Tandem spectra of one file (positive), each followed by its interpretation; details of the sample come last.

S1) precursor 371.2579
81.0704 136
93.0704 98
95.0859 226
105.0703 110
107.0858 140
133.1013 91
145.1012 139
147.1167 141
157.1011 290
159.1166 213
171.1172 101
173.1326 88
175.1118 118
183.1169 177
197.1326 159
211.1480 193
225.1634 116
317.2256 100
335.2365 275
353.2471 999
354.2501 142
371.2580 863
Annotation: The ion is C24H35O3+. Likely class: Steroids and steroid derivatives. (p = 1.00). tR 236 s.
Assigned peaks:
  81.0704: C6H9+
  93.0704: C7H9+
  95.0859: C7H11+
  105.0703: C8H9+
  107.0858: C8H11+
  133.1013: C10H13+
  145.1012: C11H13+
  147.1167: C11H15+
  157.1011: C12H13+
  159.1166: C12H15+
  171.1172: C13H15+
  173.1326: C13H17+
  175.1118: C12H15O+
  183.1169: C14H15+
  197.1326: C15H17+
  211.1480: C16H19+
  225.1634: C17H21+
  335.2365: C24H31O+
  353.2471: C24H33O2+
  371.2580: precursor

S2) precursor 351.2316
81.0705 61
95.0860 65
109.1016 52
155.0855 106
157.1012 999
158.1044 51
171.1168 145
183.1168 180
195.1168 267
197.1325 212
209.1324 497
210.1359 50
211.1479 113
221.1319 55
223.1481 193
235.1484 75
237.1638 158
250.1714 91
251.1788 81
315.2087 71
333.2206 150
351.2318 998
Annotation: The ion is C24H31O2+. (p = 0.96). tR 231 s.
Assigned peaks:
  81.0705: C6H9+
  95.0860: C7H11+
  109.1016: C8H13+
  155.0855: C12H11+
  157.1012: C12H13+
  171.1168: C13H15+
  183.1168: C14H15+
  195.1168: C15H15+
  197.1325: C15H17+
  209.1324: C16H17+
  211.1479: C16H19+
  221.1319: C17H17+
  223.1481: C17H19+
  235.1484: C18H19+
  237.1638: C18H21+
  251.1788: C19H23+
  351.2318: precursor

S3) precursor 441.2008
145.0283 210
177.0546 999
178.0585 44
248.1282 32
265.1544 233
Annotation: Tentative: Diferuloyl putrescine (C24H28N2O6, [M+H]+), COc1cc(C=CC(=O)NCCCCNC(=O)C=Cc2ccc(O)c(OC)c2)ccc1O, or a close isomer. tR 227 s.
Assigned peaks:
  145.0283: C9H5O2+
  177.0546: C10H9O3+
  248.1282: C14H18NO3+
  265.1544: C14H21N2O3+

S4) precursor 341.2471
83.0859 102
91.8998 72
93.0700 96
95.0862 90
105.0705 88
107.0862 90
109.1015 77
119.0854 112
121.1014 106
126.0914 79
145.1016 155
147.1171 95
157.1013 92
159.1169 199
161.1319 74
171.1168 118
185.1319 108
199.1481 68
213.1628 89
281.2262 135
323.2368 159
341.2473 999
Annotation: The ion is C23H33O2+. (p = 1.00). tR 235 s.
Ranked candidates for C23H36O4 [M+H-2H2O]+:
  Nor-3k, 7a-COOH, CC(CC(=O)O)C1CCC2C3C(O)CC4CC(=O)CCC4(C)C3CCC12C: 0.20
  CC(CC(=O)O)C1CCC2C3C=CC4CC(O)CCC4(C)C3CC(O)C12C: 0.05
  not listed: 0.75
Assigned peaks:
  83.0859: C6H11+
  93.0700: C7H9+
  95.0862: C7H11+
  105.0705: C8H9+
  107.0862: C8H11+
  109.1015: C8H13+
  119.0854: C9H11+
  121.1014: C9H13+
  145.1016: C11H13+
  147.1171: C11H15+
  157.1013: C12H13+
  159.1169: C12H15+
  161.1319: C12H17+
  171.1168: C13H15+
  185.1319: C14H17+
  199.1481: C15H19+
  281.2262: C21H29+
  323.2368: C23H31O+
  341.2473: precursor

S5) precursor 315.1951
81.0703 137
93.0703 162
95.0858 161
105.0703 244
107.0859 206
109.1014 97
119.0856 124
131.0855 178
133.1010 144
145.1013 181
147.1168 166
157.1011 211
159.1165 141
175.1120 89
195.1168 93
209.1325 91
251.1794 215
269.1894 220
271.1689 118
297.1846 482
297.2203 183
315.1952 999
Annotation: The ion is C20H27O3+. (p = 1.00). tR 226 s.
Ranked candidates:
  CC(C)(O)c1ccc2c(c1)C(O)CC1C(C)(C(=O)O)CCCC21C as [M+H-H2O]+: 0.27
  15-Hydroxy-6-en-dehydroabietic acid, CC(C)(O)c1ccc2c(c1)C=CC1C(C)(C(=O)O)CCCC21C as [M+H]+: 0.04
  CC(C)(O)c1ccc2c(c1)CCC1C(C)(C(=O)O)CCC(O)C21C as [M+H-H2O]+: 0.03
  not listed: 0.66
Assigned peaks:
  81.0703: C6H9+
  93.0703: C7H9+
  95.0858: C7H11+
  105.0703: C8H9+
  107.0859: C8H11+
  109.1014: C8H13+
  119.0856: C9H11+
  131.0855: C10H11+
  133.1010: C10H13+
  145.1013: C11H13+
  147.1168: C11H15+
  157.1011: C12H13+
  159.1165: C12H15+
  175.1120: C12H15O+
  195.1168: C15H15+
  209.1325: C16H17+
  251.1794: C19H23+
  269.1894: C19H25O+
  271.1689: C18H23O2+
  297.1846: C20H25O2+
  315.1952: precursor

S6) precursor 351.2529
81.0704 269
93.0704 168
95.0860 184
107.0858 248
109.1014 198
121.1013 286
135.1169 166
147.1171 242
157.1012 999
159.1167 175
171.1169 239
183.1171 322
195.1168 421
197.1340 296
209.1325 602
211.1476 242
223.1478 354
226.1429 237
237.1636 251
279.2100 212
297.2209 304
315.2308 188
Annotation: Ion C21H35O4+, likely [M+H]+ of C21H34O4; structure open. (p = 0.91). tR 230 s.
Ranked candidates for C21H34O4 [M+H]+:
  Tetrahydrocorticosterone, CC12CC(O)C3C(CCC4CC(O)CCC43C)C1CCC2C(=O)CO: 0.27
  Pregnanetriolone, CC(O)C1(O)CCC2C3CCC4CC(O)CCC4(C)C3C(=O)CC21C: 0.08
  CC(=O)C1CCC2C3CC(O)C4CC(O)CCC4(C)C3C(O)CC12C: 0.03
  not listed: 0.62
Assigned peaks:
  81.0704: C6H9+
  93.0704: C7H9+
  95.0860: C7H11+
  107.0858: C8H11+
  109.1014: C8H13+
  121.1013: C9H13+
  135.1169: C10H15+
  147.1171: C11H15+
  157.1012: C12H13+
  159.1167: C12H15+
  171.1169: C13H15+
  183.1171: C14H15+
  237.1636: C18H21+
  279.2100: C21H27+
  297.2209: C21H29O+

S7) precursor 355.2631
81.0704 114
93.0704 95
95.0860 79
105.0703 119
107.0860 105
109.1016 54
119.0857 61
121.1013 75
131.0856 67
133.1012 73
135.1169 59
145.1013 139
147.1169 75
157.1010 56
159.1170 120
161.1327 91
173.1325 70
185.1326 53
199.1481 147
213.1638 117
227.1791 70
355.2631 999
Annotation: The ion is C24H35O2+. (p = 1.00). tR 228 s.
Assigned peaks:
  81.0704: C6H9+
  93.0704: C7H9+
  95.0860: C7H11+
  105.0703: C8H9+
  107.0860: C8H11+
  109.1016: C8H13+
  119.0857: C9H11+
  121.1013: C9H13+
  131.0856: C10H11+
  133.1012: C10H13+
  135.1169: C10H15+
  145.1013: C11H13+
  147.1169: C11H15+
  157.1010: C12H13+
  159.1170: C12H15+
  161.1327: C12H17+
  173.1325: C13H17+
  185.1326: C14H17+
  199.1481: C15H19+
  213.1638: C16H21+
  227.1791: C17H23+
  355.2631: precursor

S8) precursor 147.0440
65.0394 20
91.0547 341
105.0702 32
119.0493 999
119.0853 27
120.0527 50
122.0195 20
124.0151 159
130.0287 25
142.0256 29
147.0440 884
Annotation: The ion is C9H7O2+. (p = 1.00). tR 230 s.
Assigned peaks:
  91.0547: C7H7+
  119.0493: C8H7O+
  147.0440: precursor

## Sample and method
Species: Rattus norvegicus
Instrument: Q Exactive
Method: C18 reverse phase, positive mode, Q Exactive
Latitude and longitude as deposited: 42.06 N, 87.67 W
Time: time point 3
Treatment: prebiotic diet (GOS and polydextrose)
Sleep: ad libitum
Material: feces
Extract: methanol-water methanol-water (1:1)
Strain: Sprague Dawley
Project: ONR Primary - Stool and Plasma
